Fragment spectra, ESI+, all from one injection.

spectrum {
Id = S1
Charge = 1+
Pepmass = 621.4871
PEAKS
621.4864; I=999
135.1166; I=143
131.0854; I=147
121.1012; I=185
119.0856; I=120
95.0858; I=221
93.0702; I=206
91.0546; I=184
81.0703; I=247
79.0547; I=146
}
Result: C41H65O4+; most likely C41H66O5 as [M+H-H2O]+. No structure assigned. Class: Glycerolipids. Estimated probability 0.94. tR 8.3 min. CE 25.
Assigned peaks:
  621.4864 C41H65O4+ precursor
  135.1166 C10H15+
  131.0854 C10H11+
  121.1012 C9H13+
  119.0856 C9H11+
  95.0858 C7H11+
  93.0702 C7H9+
  91.0546 C7H7+
  81.0703 C6H9+
  79.0547 C6H7+

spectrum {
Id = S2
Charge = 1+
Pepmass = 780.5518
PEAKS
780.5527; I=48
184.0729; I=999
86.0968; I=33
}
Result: C44H79NO8P+; most likely C44H78NO8P as [M+H]+. No structure assigned. Estimated probability 1.00. tR 8.3 min. CE 25.
Assigned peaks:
  780.5527 C44H79NO8P+ precursor
  184.0729 C5H15NO4P+

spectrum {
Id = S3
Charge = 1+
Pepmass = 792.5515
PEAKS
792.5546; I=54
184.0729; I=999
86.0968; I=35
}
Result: Tentative composition C45H79NO8P+. tR 8.5 min. CE 25.
Assigned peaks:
  792.5546 C45H79NO8P+ precursor
  184.0729 C5H15NO4P+

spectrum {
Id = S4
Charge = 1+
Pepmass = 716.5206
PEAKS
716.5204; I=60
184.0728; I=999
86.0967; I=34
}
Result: C39H75NO8P+; most likely C39H74NO8P as [M+H]+. No structure assigned. Class: Glycerophospholipids. Estimated probability 0.96. tR 8.4 min. CE 25.
Assigned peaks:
  716.5204 C39H75NO8P+ precursor
  184.0728 C5H15NO4P+

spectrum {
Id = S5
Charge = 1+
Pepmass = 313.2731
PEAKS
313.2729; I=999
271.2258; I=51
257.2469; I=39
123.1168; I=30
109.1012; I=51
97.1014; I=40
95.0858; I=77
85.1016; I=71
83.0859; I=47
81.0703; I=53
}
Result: Ion formula C19H37O3+; adduct and structure open. Possibly formed in the source. Estimated probability 1.00. tR 8.2 min. CE 25.
Assigned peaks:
  313.2729 C19H37O3+ precursor
  257.2469 C16H33O2+
  123.1168 C9H15+
  109.1012 C8H13+
  97.1014 C7H13+
  95.0858 C7H11+
  85.1016 C6H13+
  83.0859 C6H11+
  81.0703 C6H9+

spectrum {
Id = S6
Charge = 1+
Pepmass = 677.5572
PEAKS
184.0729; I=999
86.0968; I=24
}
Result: C37H78N2O6P+; most likely C37H77N2O6P as [M+H]+. No structure assigned. Estimated probability 0.93. tR 8.3 min. CE 25.
Assigned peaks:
  184.0729 C5H15NO4P+

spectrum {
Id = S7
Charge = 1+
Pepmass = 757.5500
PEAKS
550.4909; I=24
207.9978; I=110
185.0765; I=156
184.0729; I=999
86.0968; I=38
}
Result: Unknown. tR 8.4 min. CE 25.

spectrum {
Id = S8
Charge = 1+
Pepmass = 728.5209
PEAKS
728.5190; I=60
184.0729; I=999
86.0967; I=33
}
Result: [M+H]+ of PC 32:3, C40H74NO8P (rule-based lipid annotation). tR 8.3 min. CE 25.
Assigned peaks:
  728.5190 C40H75NO8P+ precursor
  184.0729 C5H15NO4P+

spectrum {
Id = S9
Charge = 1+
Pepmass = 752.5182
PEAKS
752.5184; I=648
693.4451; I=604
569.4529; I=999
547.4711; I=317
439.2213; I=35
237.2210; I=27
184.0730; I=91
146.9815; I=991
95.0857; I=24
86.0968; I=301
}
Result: C40H76NNaO8P+; most likely C40H76NO8P as [M+Na]+. No structure assigned. Class: Glycerophospholipids. Estimated probability 0.97. tR 8.4 min. CE 25.
Assigned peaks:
  752.5184 C40H76NNaO8P+ precursor
  693.4451 C37H67NaO8P+
  146.9815 C2H5NaO4P+
  86.0968 C5H12N+

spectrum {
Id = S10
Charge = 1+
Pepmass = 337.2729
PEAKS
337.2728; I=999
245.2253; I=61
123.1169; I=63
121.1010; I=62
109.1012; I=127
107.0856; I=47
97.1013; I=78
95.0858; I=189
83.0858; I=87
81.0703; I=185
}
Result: Ion formula C21H37O3+; adduct and structure open. Estimated probability 1.00. tR 8.3 min. CE 25.
Assigned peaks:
  337.2728 C21H37O3+ precursor
  123.1169 C9H15+
  121.1010 C9H13+
  109.1012 C8H13+
  107.0856 C8H11+
  97.1013 C7H13+
  95.0858 C7H11+
  83.0858 C6H11+
  81.0703 C6H9+

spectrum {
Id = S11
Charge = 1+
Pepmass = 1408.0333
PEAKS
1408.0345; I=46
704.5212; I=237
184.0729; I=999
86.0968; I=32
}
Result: [2M+H]+ of PC 30:1, C38H74NO8P. This ion alone may not settle the call. Estimated probability 0.91. tR 8.2 min. CE 25.
Assigned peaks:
  1408.0345 C76H149N2O16P2+ precursor
  184.0729 C5H15NO4P+

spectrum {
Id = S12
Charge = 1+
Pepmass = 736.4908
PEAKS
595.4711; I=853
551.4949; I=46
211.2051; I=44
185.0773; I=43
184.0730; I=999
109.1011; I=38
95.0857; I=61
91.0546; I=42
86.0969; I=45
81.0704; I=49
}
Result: Ion formula C41H71NO8P+; adduct and structure open. Estimated probability 1.00. tR 8.2 min. CE 25.
Assigned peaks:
  211.2051 C14H27O+
  184.0730 C5H15NO4P+
  95.0857 C7H11+
  91.0546 C7H7+
  86.0969 C5H12N+
  81.0704 C6H9+

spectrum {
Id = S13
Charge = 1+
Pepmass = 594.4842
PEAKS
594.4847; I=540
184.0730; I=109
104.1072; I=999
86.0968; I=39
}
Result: Ion formula C32H69NO6P+; adduct and structure open. Estimated probability 1.00. tR 8.3 min. CE 25.
Assigned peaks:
  594.4847 C32H69NO6P+ precursor
  184.0730 C5H15NO4P+
  104.1072 C5H14NO+

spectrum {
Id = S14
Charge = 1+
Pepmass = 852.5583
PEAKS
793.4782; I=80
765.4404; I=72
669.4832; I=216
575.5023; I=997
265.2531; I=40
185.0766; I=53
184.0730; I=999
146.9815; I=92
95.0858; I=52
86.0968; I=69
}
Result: Ion formula C43H83NO13P+; adduct and structure open. This ion alone may not settle the call. Estimated probability 0.96. tR 8.2 min. CE 25.
Assigned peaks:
  669.4832 C37H67NO9+•
  575.5023 C37H67O4+
  265.2531 C18H33O+
  184.0730 C5H15NO4P+
  95.0858 C7H11+

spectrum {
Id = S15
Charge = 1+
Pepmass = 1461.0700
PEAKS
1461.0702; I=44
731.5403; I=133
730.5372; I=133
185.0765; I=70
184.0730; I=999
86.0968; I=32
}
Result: Not annotated. tR 8.4 min. CE 25.

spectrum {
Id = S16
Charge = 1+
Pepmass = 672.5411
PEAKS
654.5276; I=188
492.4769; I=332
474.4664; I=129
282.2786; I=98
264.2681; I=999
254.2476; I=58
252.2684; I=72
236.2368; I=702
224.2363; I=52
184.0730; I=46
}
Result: hexosylceramide; HexCer 32:1;O2; C38H73NO8; [M+H]+. tR 8.3 min. CE 25.
Assigned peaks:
  492.4769 C32H62NO2+
  474.4664 C32H60NO+
  282.2786 C18H36NO+
  264.2681 C18H34N+
  254.2476 C16H32NO+
  252.2684 C17H34N+
  236.2368 C16H30N+

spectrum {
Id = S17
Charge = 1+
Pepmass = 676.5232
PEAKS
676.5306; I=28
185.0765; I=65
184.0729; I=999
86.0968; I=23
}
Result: C37H75NO7P+; most likely C37H74NO7P as [M+H]+. No structure assigned. Estimated probability 0.98. tR 8.3 min. CE 25.
Assigned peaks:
  676.5306 C37H75NO7P+ precursor
  184.0729 C5H15NO4P+

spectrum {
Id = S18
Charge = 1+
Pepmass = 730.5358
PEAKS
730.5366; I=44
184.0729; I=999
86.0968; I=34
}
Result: Ion formula C40H77NO8P+; adduct and structure open. Estimated probability 1.00. tR 8.4 min. CE 25.
Assigned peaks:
  730.5366 C40H77NO8P+ precursor
  184.0729 C5H15NO4P+

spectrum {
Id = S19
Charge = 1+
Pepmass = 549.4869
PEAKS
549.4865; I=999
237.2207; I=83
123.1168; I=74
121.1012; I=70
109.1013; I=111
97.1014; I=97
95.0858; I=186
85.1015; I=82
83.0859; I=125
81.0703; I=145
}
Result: Ion formula C35H65O4+; adduct and structure open. Estimated probability 1.00. tR 8.3 min. CE 25.
Assigned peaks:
  549.4865 C35H65O4+ precursor
  237.2207 C16H29O+
  123.1168 C9H15+
  121.1012 C9H13+
  109.1013 C8H13+
  97.1014 C7H13+
  95.0858 C7H11+
  85.1015 C6H13+
  83.0859 C6H11+
  81.0703 C6H9+

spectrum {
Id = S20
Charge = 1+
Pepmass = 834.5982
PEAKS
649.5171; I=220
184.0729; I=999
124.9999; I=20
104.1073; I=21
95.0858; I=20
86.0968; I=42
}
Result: [M+H]+ of PC 40:6, C48H84NO8P. Estimated probability 0.94. tR 8.5 min. CE 25.
Assigned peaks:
  649.5171 C36H74O7P+
  184.0729 C5H15NO4P+
  86.0968 C5H12N+

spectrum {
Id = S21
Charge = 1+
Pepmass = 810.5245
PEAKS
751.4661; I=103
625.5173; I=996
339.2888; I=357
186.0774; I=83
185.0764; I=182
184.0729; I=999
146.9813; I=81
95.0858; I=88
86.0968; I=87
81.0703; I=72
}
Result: C44H77NO10P+; most likely C44H76NO10P as [M+H]+. No structure assigned. Class: Glycerophospholipids. Estimated probability 0.98. tR 8.5 min. CE 25.
Assigned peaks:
  339.2888 C21H39O3+
  184.0729 C5H15NO4P+
  95.0858 C7H11+
  86.0968 C5H12N+
  81.0703 C6H9+

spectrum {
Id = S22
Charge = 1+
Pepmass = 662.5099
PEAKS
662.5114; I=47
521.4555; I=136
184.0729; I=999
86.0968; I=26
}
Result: C36H73NO7P+; most likely C36H72NO7P as [M+H]+. No structure assigned. Class: Glycerophospholipids. Estimated probability 0.98. tR 8.5 min. CE 25.
Assigned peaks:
  662.5114 C36H73NO7P+ precursor
  521.4555 C33H61O4+
  184.0729 C5H15NO4P+

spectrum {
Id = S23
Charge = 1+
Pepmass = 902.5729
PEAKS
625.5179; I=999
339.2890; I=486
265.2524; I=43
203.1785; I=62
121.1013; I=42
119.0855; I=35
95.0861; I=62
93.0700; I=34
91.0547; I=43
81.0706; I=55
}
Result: Lipid: PI 38:5 (C47H81O13P, [M+NH4]+). tR 8.3 min. CE 25.
Assigned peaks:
  339.2890 C21H39O3+
  265.2524 C18H33O+
  121.1013 C9H13+
  95.0861 C7H11+
  91.0547 C7H7+
  81.0706 C6H9+

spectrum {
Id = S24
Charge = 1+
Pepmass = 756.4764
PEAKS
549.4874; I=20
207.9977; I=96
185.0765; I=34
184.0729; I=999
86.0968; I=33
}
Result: Ion formula C38H72NNaO10P+; adduct and structure open. Class: Glycerophospholipids. This ion alone may not settle the call. Estimated probability 0.98. tR 8.4 min. CE 25.
Assigned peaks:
  207.9977 C3H8NNaO6P+

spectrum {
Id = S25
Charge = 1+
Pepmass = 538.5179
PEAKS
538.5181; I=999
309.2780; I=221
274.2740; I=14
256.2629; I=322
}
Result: Ion formula C34H68NO3+; adduct and structure open. Estimated probability 0.99. tR 8.3 min. CE 25.
Structure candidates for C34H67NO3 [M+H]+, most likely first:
  CCCCCCCCC=CCCCCCCCC(=O)OCCN(CCO)CCCCCCCCCCCC (in silico) 0.13
  not listed 0.87
Assigned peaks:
  538.5181 C34H68NO3+ precursor
  274.2740 C16H36NO2+
  256.2629 C16H34NO+

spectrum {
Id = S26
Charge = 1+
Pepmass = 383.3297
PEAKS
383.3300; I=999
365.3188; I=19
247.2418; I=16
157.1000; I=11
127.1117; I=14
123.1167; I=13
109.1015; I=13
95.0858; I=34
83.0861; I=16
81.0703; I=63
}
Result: Ion formula C27H43O+; adduct and structure open. Class: Steroids and steroid derivatives. Estimated probability 1.00. tR 8.4 min. CE 25.
Assigned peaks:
  383.3300 C27H43O+ precursor
  247.2418 C18H31+
  127.1117 C8H15O+
  123.1167 C9H15+
  109.1015 C8H13+
  95.0858 C7H11+
  83.0861 C6H11+
  81.0703 C6H9+

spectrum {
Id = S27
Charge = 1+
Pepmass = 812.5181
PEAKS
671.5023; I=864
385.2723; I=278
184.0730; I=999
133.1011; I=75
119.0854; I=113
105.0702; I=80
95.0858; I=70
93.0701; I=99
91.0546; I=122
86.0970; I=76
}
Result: Ion formula C47H75NO8P+; adduct and structure open. Estimated probability 1.00. tR 8.3 min. CE 25.
Assigned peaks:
  385.2723 C18H42O6P+
  184.0730 C5H15NO4P+
  133.1011 C10H13+
  119.0854 C9H11+
  105.0702 C8H9+
  95.0858 C7H11+
  93.0701 C7H9+
  91.0546 C7H7+
  86.0970 C5H12N+

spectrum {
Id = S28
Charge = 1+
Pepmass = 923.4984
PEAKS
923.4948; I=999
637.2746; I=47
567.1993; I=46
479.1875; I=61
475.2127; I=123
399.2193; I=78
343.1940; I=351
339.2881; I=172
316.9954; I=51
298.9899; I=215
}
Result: Unknown. tR 8.4 min. CE 25.

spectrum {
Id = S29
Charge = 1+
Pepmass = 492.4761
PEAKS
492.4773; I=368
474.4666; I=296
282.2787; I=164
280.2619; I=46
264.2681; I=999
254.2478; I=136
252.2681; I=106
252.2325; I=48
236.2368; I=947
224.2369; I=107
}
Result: Fragments are those of a ceramide. Mass fits Cer 32:1;O2, C32H63NO3, as [M+H-H2O]+. tR 8.4 min. CE 25.
Assigned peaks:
  492.4773 C32H62NO2+ precursor
  474.4666 C32H60NO+
  282.2787 C18H36NO+
  264.2681 C18H34N+
  254.2478 C16H32NO+
  252.2681 C17H34N+
  252.2325 C16H30NO+
  236.2368 C16H30N+
  224.2369 C15H30N+

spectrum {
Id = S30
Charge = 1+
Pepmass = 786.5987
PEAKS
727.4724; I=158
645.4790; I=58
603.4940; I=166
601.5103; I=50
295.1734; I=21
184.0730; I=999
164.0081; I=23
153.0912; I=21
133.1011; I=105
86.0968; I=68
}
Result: Fragments are those of a phosphatidylcholine. Mass fits PC 36:2, C44H84NO8P, as [M+H]+. tR 8.4 min. CE 25.
Assigned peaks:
  184.0730 C5H15NO4P+
  133.1011 C10H13+
  86.0968 C5H12N+

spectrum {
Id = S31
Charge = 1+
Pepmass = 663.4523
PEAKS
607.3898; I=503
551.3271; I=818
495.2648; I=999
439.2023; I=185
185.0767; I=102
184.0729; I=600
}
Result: Not annotated. tR 8.3 min. CE 25.

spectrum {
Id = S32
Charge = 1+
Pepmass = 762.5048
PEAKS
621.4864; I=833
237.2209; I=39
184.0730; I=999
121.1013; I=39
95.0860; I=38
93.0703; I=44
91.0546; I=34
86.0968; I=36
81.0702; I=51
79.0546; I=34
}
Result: Ion formula C43H73NO8P+; adduct and structure open. Estimated probability 1.00. tR 8.4 min. CE 25.
Assigned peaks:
  184.0730 C5H15NO4P+
  93.0703 C7H9+
  81.0702 C6H9+

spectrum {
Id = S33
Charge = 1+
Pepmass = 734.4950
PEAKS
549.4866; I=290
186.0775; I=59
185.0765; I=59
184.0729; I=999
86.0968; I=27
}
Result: C38H73NO10P+; most likely C38H72NO10P as [M+H]+. No structure assigned. Class: Glycerophospholipids. Estimated probability 0.99. tR 8.2 min. CE 25.
Assigned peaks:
  549.4866 C35H65O4+
  184.0729 C5H15NO4P+

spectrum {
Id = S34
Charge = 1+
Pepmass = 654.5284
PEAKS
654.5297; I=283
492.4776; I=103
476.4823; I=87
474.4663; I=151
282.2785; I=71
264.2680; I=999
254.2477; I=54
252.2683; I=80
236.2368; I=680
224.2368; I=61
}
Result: Ion formula C38H72NO7+; adduct and structure open. Estimated probability 0.99. tR 8.3 min. CE 25.
Assigned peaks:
  654.5297 C38H72NO7+ precursor
  492.4776 C32H62NO2+
  476.4823 C32H62NO+
  474.4663 C32H60NO+
  282.2785 C18H36NO+
  264.2680 C18H34N+
  254.2477 C16H32NO+
  252.2683 C17H34N+
  236.2368 C16H30N+
  224.2368 C15H30N+

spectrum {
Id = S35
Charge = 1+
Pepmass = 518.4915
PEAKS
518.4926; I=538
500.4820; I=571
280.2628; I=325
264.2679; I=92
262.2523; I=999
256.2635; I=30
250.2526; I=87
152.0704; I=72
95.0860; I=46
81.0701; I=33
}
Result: Ion formula C34H64NO2+; adduct and structure open. Estimated probability 1.00. tR 8.2 min. CE 25.
Assigned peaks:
  518.4926 C34H64NO2+ precursor
  500.4820 C34H62NO+
  264.2679 C18H34N+
  262.2523 C18H32N+
  250.2526 C17H32N+
  152.0704 C8H10NO2+
  95.0860 C7H11+

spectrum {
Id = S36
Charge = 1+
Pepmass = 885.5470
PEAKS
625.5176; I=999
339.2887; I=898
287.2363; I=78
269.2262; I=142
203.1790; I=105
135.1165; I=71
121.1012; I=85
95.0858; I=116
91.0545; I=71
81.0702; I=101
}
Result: C47H82O13P+; most likely C47H81O13P as [M+H]+. No structure assigned. Estimated probability 0.98. tR 8.3 min. CE 25.
Assigned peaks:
  339.2887 C21H39O3+
  287.2363 C20H31O+
  269.2262 C20H29+
  203.1790 C15H23+
  135.1165 C10H15+
  121.1012 C9H13+
  95.0858 C7H11+
  91.0545 C7H7+
  81.0702 C6H9+

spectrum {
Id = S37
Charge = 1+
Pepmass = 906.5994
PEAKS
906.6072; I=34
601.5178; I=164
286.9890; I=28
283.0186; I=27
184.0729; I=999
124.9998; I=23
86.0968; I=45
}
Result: PC 46:12, C54H84NO8P, [M+H]+; phosphatidylcholine by its class-specific fragments. tR 8.5 min. CE 25.
Assigned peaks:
  906.6072 C54H85NO8P+ precursor
  601.5178 C39H69O4+
  184.0729 C5H15NO4P+
  86.0968 C5H12N+

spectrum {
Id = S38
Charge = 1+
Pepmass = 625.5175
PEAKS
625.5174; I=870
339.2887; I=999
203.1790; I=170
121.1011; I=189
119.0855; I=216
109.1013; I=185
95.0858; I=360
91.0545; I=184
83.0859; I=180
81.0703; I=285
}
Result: Ion formula C41H69O4+; adduct and structure open. Estimated probability 0.98. tR 8.3 min. CE 25.
Assigned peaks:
  625.5174 C41H69O4+ precursor
  339.2887 C21H39O3+
  203.1790 C15H23+
  121.1011 C9H13+
  119.0855 C9H11+
  109.1013 C8H13+
  95.0858 C7H11+
  91.0545 C7H7+
  83.0859 C6H11+
  81.0703 C6H9+

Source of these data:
Source: Homo sapiens
Mass spectrometer: ABI Sciex 6600 TripleTOF
Genotype: circLARP2 knockout
Material: Cultured cells
Strain: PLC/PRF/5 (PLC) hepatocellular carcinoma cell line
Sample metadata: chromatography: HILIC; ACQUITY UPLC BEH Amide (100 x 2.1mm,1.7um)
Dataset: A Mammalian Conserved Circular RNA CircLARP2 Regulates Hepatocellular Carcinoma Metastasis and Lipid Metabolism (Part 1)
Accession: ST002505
